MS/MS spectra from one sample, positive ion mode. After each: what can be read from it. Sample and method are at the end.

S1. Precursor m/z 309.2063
strong (>30%): 113.0600 [C6H9O2+]
medium (5-30%): 55.0549 [C4H7+] 57.0341 [C3H5O+] 57.0705 [C4H9+] 67.0548 [C5H7+] 69.0703 [C5H9+] 81.0703 [C6H9+] 85.0652 [C5H9O+] 90.9770 91.0544 [C7H7+] 93.0702 [C7H9+] 95.0493 [C6H7O+] 95.0859 [C7H11+] 99.0808 [C6H11O+] 107.0859 [C8H11+] 109.0652 [C7H9O+] 109.1016 [C8H13+] 117.0704 [C9H9+] 119.0861 [C9H11+] 123.0808 [C8H11O+] 125.0967 [C8H13O+] 131.0862 [C10H11+] 133.1018 [C10H13+] 135.0808 [C9H11O+] 145.1016 [C11H13+] 147.1175 [C11H15+] 157.1017 [C12H13+] 161.0965 [C11H13O+] 161.1327 [C12H17+] 163.1122 [C11H15O+] 217.1595 [C15H21O+] 273.1857 [C18H25O2+] 291.1963 [C18H27O3+] 292.2006 293.2122 309.2049 [C18H29O4+ precursor]
ID: Composition C18H29O4+; not identified further. Observed at 4.4 min.

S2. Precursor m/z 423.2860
strong (>30%): 377.2804 [C22H37N2O3+] 423.2858 [C23H39N2O5+ precursor]
medium (5-30%): 81.0450 [C4H5N2+] 83.0606 [C4H7N2+] 127.0507 [C5H7N2O2+] 331.2752 [C21H35N2O+] 359.2697 [C22H35N2O2+] 378.2839
weak (<5%): 67.0547 69.0702 71.0858 [C5H11+] 79.0545 81.0701 [C6H9+] 90.9768 91.8891 93.0701 95.0856 [C7H11+] 99.0808 107.0857 109.1014 119.0858 121.1014 133.1013 146.0928 149.0967 163.1117 189.1281 237.1598 290.1753 [C17H24NO3+] 308.1866 [C17H26NO4+] 332.2773 353.2478 360.2734 371.2586 405.2748 [C23H37N2O4+]
ID: C23H39N2O5+; most likely C23H38N2O5 as [M+H]+. No structure assigned. Observed at 4.4 min.

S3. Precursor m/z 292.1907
strong (>30%): 123.0444 [C7H7O2+] 170.1543 [C10H20NO+] 177.0551 [C10H9O3+]
medium (5-30%): 69.0703 [C5H9+] 81.0702 [C6H9+] 93.0703 [C7H9+] 95.0857 [C7H11+] 97.0649 [C6H9O+] 100.0760 [C5H10NO+] 107.0858 [C8H11+] 109.1014 [C8H13+] 114.0917 [C6H12NO+] 124.0478 135.1173 [C10H15+] 145.0289 [C9H5O2+] 153.1277 [C10H17O+] 168.1020 [C9H14NO2+] 171.1576 178.0584 182.1544 [C11H20NO+] 275.1647 [C17H23O3+] 275.2009 292.1909 [C17H26NO3+ precursor]
weak (<5%): 67.0546 83.0857 91.0544 95.0493 [C6H7O+] 105.0700 108.0811 [C7H10N+] 126.0917 133.1016 135.0807 137.0604 151.1121 154.1311 193.0867
ID: Composition C17H26NO3+; not identified further. Observed at 4.4 min.

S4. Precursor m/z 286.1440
strong (>30%): 201.0552 [C12H9O3+ (piece *C(=O)C=CC=Cc1ccc2c(c1)OCO2)] 286.1440 [C17H20NO3+ precursor]
medium (5-30%): 112.0759 [C6H10NO+ (piece *C(=O)N1CCCCC1)] 135.0444 [C8H7O2+] 143.0495 [C10H7O+] 171.0443 [C11H7O2+] 202.0585
weak (<5%): 69.0703 [C5H9+] 84.0810 [C5H10N+ tetrahydropyridinium (piperidine type)] 86.0966 [C5H12N+ (piece *N1CCCCC1)] 115.0545 [C9H7+] 173.0601 [C11H9O2+ (piece *C=CC=Cc1ccc2c(c1)OCO2)]
ID: [M+H]+ of Piperine (C17H19NO3); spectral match. O=C(C=CC=Cc1ccc2c(c1)OCO2)N1CCCCC1 No standard was run, so an isomer is possible. Observed at 4.6 min.

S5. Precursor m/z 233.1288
strong (>30%): 233.1287 [C13H17N2O2+ precursor]
medium (5-30%): 191.1184 [C11H15N2O+] 192.1024 [C11H14NO2+]
weak (<5%): 73.9702 91.8887 105.0702 107.0494 119.0857 121.1014 150.0915 [C9H12NO+] 162.0785 163.0870 [C9H11N2O+] 163.1231 [C10H15N2+] 164.1070 [C10H14NO+] 164.9303 173.1080 [C11H13N2+] 174.0917 [C11H12NO+] 177.8076 179.0307 188.9244 190.1106 [C11H14N2O+•] 192.1218 193.9304 215.1183 [C13H15N2O+]
ID: Composition C13H17N2O2+; not identified further. Observed at 4.4 min.

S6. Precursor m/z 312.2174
strong (>30%): 137.0602 [C8H9O2+] 177.0914
medium (5-30%): 138.0636 145.0652 [C10H9O+] 178.0947 179.0706 277.1801 277.2165
weak (<5%): 62.9822 67.0547 83.0857 109.1014 111.0443 121.1015 123.1170 135.1173 141.1279 187.1233 259.1703 [C17H23O2+] 273.1081 295.2276
ID: Tentative: 6-Gingerol (C17H26O4, [M+NH4]+), CCCCCC(O)CC(=O)CCc1ccc(O)c(OC)c1, or a close isomer. Observed at 4.4 min.

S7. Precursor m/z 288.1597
strong (>30%): 135.0444 [C8H7O2+ methylenedioxybenzyl or methoxybenzoyl] 288.1597 [C17H22NO3+ precursor]
medium (5-30%): 86.0966 [C5H12N+ (piece *N1CCCCC1)] 138.0918 [C8H12NO+ (piece *C=CC(=O)N1CCCCC1)]
weak (<5%): 69.0703 [C5H9+] 84.0810 [C5H10N+ tetrahydropyridinium (piperidine type)] 90.9768 98.0965 [C6H12N+] 112.0759 [C6H10NO+ (piece *C(=O)N1CCCCC1)] 117.0702 [C9H9+] 136.0479 152.1074 [C9H14NO+ (piece *CC=CC(=O)N1CCCCC1)] 153.1151 161.0599 [C10H9O2+] 203.0708 [C12H11O3+ (piece *C(=O)C=CCCc1ccc2c(c1)OCO2)]
ID: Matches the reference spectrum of Piperanine. Formula C17H21NO3, ion [M+H]+, structure O=C(C=CCCc1ccc2c(c1)OCO2)N1CCCCC1. Observed at 4.5 min.

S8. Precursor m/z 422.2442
strong (>30%): 130.0655 [C9H8N+] 168.1022 [C9H14NO2+]
medium (5-30%): 131.0688 180.1022 [C10H14NO2+] 293.1862 [C16H25N2O3+] 294.1896
weak (<5%): 108.0809 [C7H10N+] 126.0917 150.0916 169.1055 181.1057 275.1756
ID: C25H32N3O3+; most likely C25H31N3O3 as [M+H]+. No structure assigned. Observed at 4.2 min.

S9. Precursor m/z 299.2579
strong (>30%): 55.0548 [C4H7+] 69.0703 [C5H9+] 72.0810 81.0701 [C6H9+] 83.0857 [C6H11+] 95.0856 [C7H11+] 97.1013 [C7H13+] 98.0603 109.1015 [C8H13+] 111.1170 [C8H15+] 121.1015 [C9H13+] 131.0496 147.1172 [C11H15+] 161.0599 170.0683 228.0743 245.2264 [C18H29+] 263.2373 [C18H31O+]
medium (5-30%): 57.0704 [C4H9+] 67.0546 [C5H7+] 71.0858 [C5H11+] 89.0598 93.0700 [C7H9+] 99.0636 105.0702 [C8H9+] 107.0857 [C8H11+] 119.0858 [C9H11+] 123.1171 [C9H15+] 133.1016 [C10H13+] 135.1172 [C10H15+] 149.1328 [C11H17+] 161.1328 [C12H17+] 163.1482 [C12H19+] 175.1484 186.9126 227.0703
ID: Composition C18H35O3+; not identified further. Observed at 4.6 min.

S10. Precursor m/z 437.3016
strong (>30%): 204.1751 [C14H22N+] 267.2070 [C15H27N2O2+] 276.1963 [C17H26NO2+] 339.2284 [C18H31N2O4+] 437.3017 [C24H41N2O5+ precursor]
medium (5-30%): 71.0859 [C5H11+] 81.0701 [C6H9+] 83.0858 [C6H11+] 84.0810 [C5H10N+] 97.1014 [C7H13+] 99.0807 [C6H11O+] 107.0857 [C8H11+] 125.0965 [C8H13O+] 130.0869 [C6H12NO2+] 138.1280 [C9H16N+] 144.0812 [C10H10N+] 145.0844 149.0961 [C10H13O+] 205.1787 210.1497 [C12H20NO2+] 254.9004 258.1858 [C17H24NO+] 268.2109 275.2124 [C17H27N2O+] 277.1998 321.2179 [C18H29N2O3+] 322.2211 340.2320 374.2690 [C23H36NO3+] 419.2907 [C24H39N2O4+]
weak (<5%): 55.0548 [C4H7+] 91.8885 133.1018 [C10H13+] 148.1126 [C10H14N+] 161.1323 [C12H17+] 397.6614
ID: Tentative composition C24H41N2O5+. Observed at 4.3 min.

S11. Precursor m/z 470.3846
strong (>30%): 381.3157 [C27H41O+] 382.3190 399.3262 [C27H43O2+] 417.3367 [C27H45O3+]
medium (5-30%): 67.0547 [C5H7+] 69.0703 [C5H9+] 81.0701 [C6H9+] 93.0701 [C7H9+] 95.0855 [C7H11+] 105.0702 [C8H9+] 107.0858 [C8H11+] 109.1015 [C8H13+] 121.1015 [C9H13+] 123.1172 [C9H15+] 133.1017 [C10H13+] 135.1173 [C10H15+] 145.1015 [C11H13+] 147.1173 [C11H15+] 159.1170 [C12H15+] 161.1327 [C12H17+] 173.1333 [C13H17+] 175.1484 [C13H19+] 185.1332 [C14H17+] 187.1488 [C14H19+] 199.1489 [C15H19+] 201.1646 [C15H21+] 213.1642 [C16H21+] 227.1800 [C17H23+] 253.1951 [C19H25+] 255.2117 [C19H27+] 271.2065 273.2215 281.2267 363.3054 400.3296 418.3402
ID: C27H52NO5+; most likely C27H48O5 as [M+NH4]+. No structure assigned. Likely class: Steroids and steroid derivatives. Observed at 4.3 min.
Ranked candidates for C27H48O5 [M+NH4]+: 5beta-Bufol, CC(CCCC(C)(O)CO)C1CCC2C3C(O)CC4CC(O)CCC4(C)C3CC(O)C12C: 14%; 5b-Cholestane-3a,7a,12a,24,25-pentol, CC(CCC(O)C(C)(C)O)C1CCC2C3C(O)CC4CC(O)CCC4(C)C3CC(O)C12C: 8%; 5b-Cholestane-3a,7a,12a,23R,25-pentol, CC(CC(O)CC(C)(C)O)C1CCC2C3C(O)CC4CC(O)CCC4(C)C3CC(O)C12C: 5%; 5beta-cholestane-3alpha,7alpha,12alpha,24,26-pentol, CC(CO)C(O)CCC(C)C1CCC2C3C(O)CC4CC(O)CCC4(C)C3CC(O)C12C: 4%; other: 69%

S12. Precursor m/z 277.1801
strong (>30%): 137.0602 [C8H9O2+] 145.0652 [C10H9O+] 177.0914 [C11H13O2+]
medium (5-30%): 83.0858 [C6H11+] 146.0685 162.0677 178.0948
weak (<5%): 55.0548 81.0701 111.0443 117.0702 [C9H9+] 121.1017 123.1171 138.0635 141.1278 157.0497 175.0760 259.1695 277.1796 [C17H25O3+ precursor]
ID: Composition C17H25O3+; not identified further. Likely class: Phenols. Observed at 4.4 min.

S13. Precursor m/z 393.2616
strong (>30%): 393.2617 [C21H38NaO5+ precursor]
medium (5-30%): 333.2406 [C19H34NaO3+]
weak (<5%): 57.0704 [C4H9+] 71.0859 [C5H11+] 81.0702 [C6H9+] 95.0857 [C7H11+] 107.0858 [C8H11+] 109.1016 [C8H13+] 133.1018 [C10H13+] 135.1172 [C10H15+] 137.0600 [C8H9O2+] 149.0238 150.0269 215.1799 [C16H23+] 216.1834 253.1411 [C12H22NaO4+] 279.1575 [C14H24NaO4+] 293.1726 [C15H26NaO4+] 321.2578 328.2721 334.2437 339.2686 340.2719 356.2953 357.2987 375.2512 [C21H36NaO4+]
ID: C21H38NaO5+; most likely C21H38O5 as [M+Na]+. No structure assigned. Observed at 4.4 min.

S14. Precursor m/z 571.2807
strong (>30%): 201.0552 [C12H9O3+] 286.1440 [C17H20NO3+]
medium (5-30%): 135.0444 [C8H7O2+] 202.0585 287.1474
weak (<5%): 112.0759
ID: Composition C34H39N2O6+; not identified further. Likely class: Benzodioxoles. Observed at 4.6 min.

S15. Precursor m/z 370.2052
strong (>30%): 132.0119 [C4H6NO2S+] 310.1839 [C17H28NO2S+] 324.1996 [C18H30NO2S+] 370.2052 [C19H32NO4S+ precursor]
medium (5-30%): 67.0547 [C5H7+] 69.0703 [C5H9+] 79.0545 [C6H7+] 81.0702 [C6H9+] 86.0061 [C3H4NS+] 88.0395 [C3H6NO2+] 91.0544 [C7H7+] 93.0702 [C7H9+] 95.0856 [C7H11+] 105.0702 [C8H9+] 107.0857 [C8H11+] 109.1014 [C8H13+] 116.0709 [C5H10NO2+] 119.0860 [C9H11+] 133.1015 [C10H13+] 146.0276 [C5H8NO2S+] 160.0428 [C6H10NO2S+] 189.1644 [C14H21+] 192.0330 [C6H10NO4S+] 221.1363 264.1786 [C16H26NS+] 311.1871 325.2023
weak (<5%): 55.0548 [C4H7+] 57.0704 [C4H9+] 117.0744 121.1015 [C9H13+] 131.0166 [C5H7O2S+] 134.0275 [C4H8NO2S+] 147.1173 [C11H15+] 206.1905 [C14H24N+] 265.1817
ID: C19H32NO4S+; most likely C19H31NO4S as [M+H]+. No structure assigned. Observed at 4.3 min.

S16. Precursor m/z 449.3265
strong (>30%): 161.1328 [C12H17+] 289.2165 [C19H29O2+]
medium (5-30%): 67.0547 [C5H7+] 69.0702 [C5H9+] 81.0701 [C6H9+] 85.0650 [C5H9O+] 95.0856 [C7H11+] 99.0808 [C6H11O+] 105.0703 [C8H9+] 107.0857 [C8H11+] 109.1016 [C8H13+] 113.0601 [C6H9O2+] 119.0858 [C9H11+] 131.0863 [C10H11+] 133.1017 [C10H13+] 135.1173 [C10H15+] 143.0860 [C11H11+] 145.1019 [C11H13+] 147.1173 [C11H15+] 157.1015 [C12H13+] 160.0760 161.0791 163.1116 [C11H15O+] 175.1480 [C13H19+] 253.1949 266.0486 271.2056 [C19H27O+] 273.2215 [C19H29O+] 280.0641 290.1211 290.2205 292.0994 362.1430 408.1483 431.3173 [C27H43O4+] 449.3279 [C27H45O5+ precursor]
ID: Composition C27H45O5+; not identified further. Observed at 4.5 min.

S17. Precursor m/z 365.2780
strong (>30%): 126.0530 [C4H9NNaO2+] 240.2324 [C15H30NO+] 262.2144 [C15H29NNaO+] 307.2725 [C17H36N2NaO+] 365.2787 [C19H38N2NaO3+ precursor]
medium (5-30%): 164.1074 [C10H14NO+] 263.2183 308.2765
weak (<5%): 53.0219 62.9854 76.0616 81.0703 [C6H9+] 82.9452 87.0446 [C4H7O2+] 107.0791 123.0806 [C8H11O+] 127.0565 127.1218 128.9244 145.8403 221.9851 241.2362 294.9972 313.1811
ID: Lauramidopropyl betaine, CCCCCCCCCCCC(=O)NCCC[N+](C)(C)CC(=O)[O-] or a close isomer (C19H38N2O3, [M+Na]+). Observed at 4.3 min.
Ranked candidates for C19H38N2O3 [M+Na]+: Lauramidopropyl betaine, CCCCCCCCCCCC(=O)NCCC[N+](C)(C)CC(=O)[O-]: 91%; other: 9%

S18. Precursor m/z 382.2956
strong (>30%): 81.0701 [C6H9+] 93.0701 [C7H9+] 95.0857 [C7H11+] 105.0701 [C8H9+] 107.0858 [C8H11+] 121.1016 [C9H13+] 131.0860 [C10H11+] 133.1017 [C10H13+] 145.1016 [C11H13+] 159.1171 [C12H15+] 187.1487 [C14H19+] 207.1385 [C13H19O2+] 301.2164 [C20H29O2+]
medium (5-30%): 69.0703 [C5H9+] 91.0543 [C7H7+] 109.1015 [C8H13+] 119.0859 [C9H11+] 134.1049 135.1175 [C10H15+] 147.1173 [C11H15+] 157.1014 [C12H13+] 161.1328 [C12H17+] 163.1120 [C11H15O+] 171.1175 [C13H15+] 173.1330 [C13H17+] 175.1121 [C12H15O+] 185.1331 [C14H17+] 188.1520 189.1278 [C13H17O+] 199.1485 [C15H19+] 219.1382 227.1805 255.2112 [C19H27+] 265.1953 [C20H25+] 283.2060 [C20H27O+] 302.2198
ID: Tentative composition C22H40NO4+. Observed at 4.3 min.

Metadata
Sample origin: Homo sapiens
Acquired on: Q Exactive
Study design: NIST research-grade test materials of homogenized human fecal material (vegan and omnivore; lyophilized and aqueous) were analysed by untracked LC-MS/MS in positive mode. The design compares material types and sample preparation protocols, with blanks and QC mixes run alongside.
Material: feces
Method: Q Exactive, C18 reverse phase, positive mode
Treatment: vegan diet
Material form: aqueous
Extract: methanol-water (1:1)
Project: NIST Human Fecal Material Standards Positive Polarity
